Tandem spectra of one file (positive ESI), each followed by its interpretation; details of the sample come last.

{"id": 1, "z": "1+", "parent_mz": 587.2855, "masses": [507.3286,508.3338,489.3185,505.3102,558.0160,413.3029,509.3380,552.3054,394.2094,236.0600,411.2852,255.2172,271.1983,251.1815,347.2382,432.3221,126.0216,365.2450,377.2917,490.3322,145.0984,173.1342,507.5778,157.1066,487.3104,256.2111,163.1089,289.9521], "heights": [1000,376,110,80,75,58,46,45,39,37,36,35,35,31,29,29,28,28,25,25,24,24,24,24,24,24,23,23], "annotation": ["C27H48NaO7+","","C27H46NaO6+","","","C25H42NaO3+","","","","","","","","","","","","","","","","","","","","","",""]}
Ion C27H48NaO10S+, likely [M+Na]+ of C27H48O10S; structure open. Elutes at 3.9 min.
Possible structures for C27H48O10S [M+Na]+ (probability): 0.11 CC(CO)CCCC(C)C1C(O)C(O)C2C1(C)CCC1C3(C)CCC(O)CC3C(OS(=O)(=O)O)C(O)C12O; 0.03 CC(C)CCCC(C)C1C(O)C(O)C2C3C(OS(=O)(=O)O)C(O)C4(O)CC(O)C(O)CC4(C)C3CCC12C; 0.86 other

{"id": 2, "z": "1+", "parent_mz": 319.1287, "masses": [241.0975,256.0980,226.0727,213.1031,283.1069,242.0998,240.0879,255.1130,227.1178,229.0975,212.0997,284.1160,227.0804,257.0985,228.1039,209.1060,198.0828,224.0719,162.0535,225.0677,210.0935,186.0868,165.1274,164.0719,230.1021,228.0767,185.1083,211.0855], "heights": [1000,456,421,315,249,236,195,181,152,147,107,59,56,53,52,45,42,40,34,33,33,30,29,27,27,25,23,23], "annotation": ["C14H13N2O2+","","C13H10N2O2+•","","C16H15N2O3+","","C14H12N2O2+•","C15H15N2O2+","C14H15N2O+","C13H13N2O2+","","","C13H11N2O2+","","","C14H13N2+","","","","","","","","","","","",""]}
Ion C16H19N2O5+, likely [M+H]+ of C16H18N2O5; structure open. Elutes at 3.3 min.
Possible structures for C16H18N2O5 [M+H]+ (probability): 0.10 C=CC1=C(C)C(O)(C=C2NC(=O)C(CCC(=O)O)=C2C)NC1=O; 0.08 C=CC1=C(C)C(=O)NC1(O)C=C1NC(=O)C(CCC(=O)O)=C1C; 0.05 C=CC1=C(C)C(=O)NC1=CC1(O)NC(=O)C(CCC(=O)O)=C1C; 0.77 other

{"id": 3, "z": "1+", "parent_mz": 587.2863, "masses": [507.3283,508.3306,489.3184,509.3414,558.0101,490.3267,487.3120,525.3401,238.0720,255.2069,237.1640,444.0383,216.0715,279.0009,518.2841,530.7125,291.2125,333.2038,279.0248,471.3105], "heights": [1000,274,202,109,73,54,47,37,36,34,33,32,31,31,30,30,29,29,29,29], "annotation": ["C27H48NaO7+","","C27H46NaO6+","","","","","","","","","","","","","","","","",""]}
Ion C27H48NaO10S+, likely [M+Na]+ of C27H48O10S; structure open. Elutes at 3.6 min.
Possible structures for C27H48O10S [M+Na]+ (probability): 0.11 CC(CO)CCCC(C)C1C(O)C(O)C2C1(C)CCC1C3(C)CCC(O)CC3C(OS(=O)(=O)O)C(O)C12O; 0.03 CC(C)CCCC(C)C1C(O)C(O)C2C3C(OS(=O)(=O)O)C(O)C4(O)CC(O)C(O)CC4(C)C3CCC12C; 0.86 other

{"id": 4, "z": "1+", "parent_mz": 704.0436, "masses": [644.0125,645.0153,602.0288,540.0129,178.0165], "heights": [1000,157,100,59,49], "annotation": ["C18H18ClF3NO19+","","","",""]}
Best formula C19H21ClF3N3O20 as [M+H]+; not identified further. Elutes at 2.3 min.

{"id": 5, "z": "1+", "parent_mz": 243.0881, "masses": [172.0874,216.0764,243.0877,198.0644,145.0780,200.0821,199.0724,103.0536,217.0843,218.0897,130.0649,170.0647,157.0794,173.0885,197.0789,191.1165,171.0559,134.9009,150.9860,169.0425], "heights": [1000,989,468,457,154,137,121,113,80,74,63,61,49,48,44,41,40,40,37,36], "annotation": ["C10H10N3+","C11H10N3O2+","precursor","","","C11H10N3O+","","C8H7+","","","C9H8N+","","","","","","","","",""]}
Level 2: lumichrome | C12H10N4O2 | [M+H]+ | Cc1cc2nc3[nH]c(=O)[nH]c(=O)c3nc2cc1C. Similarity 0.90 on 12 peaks. Elutes at 3.4 min.

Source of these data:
Listed for the study as a whole: Alouatta sara, Amazona leucocephala, apteryx mantelli, Arapaima gigas
Mass spectrometer: maXis
This injection: method: Kinetex Polar C18, qTOF maXis, positive mode; extract: methanol, 6x diluted
Study: FB-IIN-GNPS Bile acids animal extracts 88 pos
Tags: bile acids, animal extract
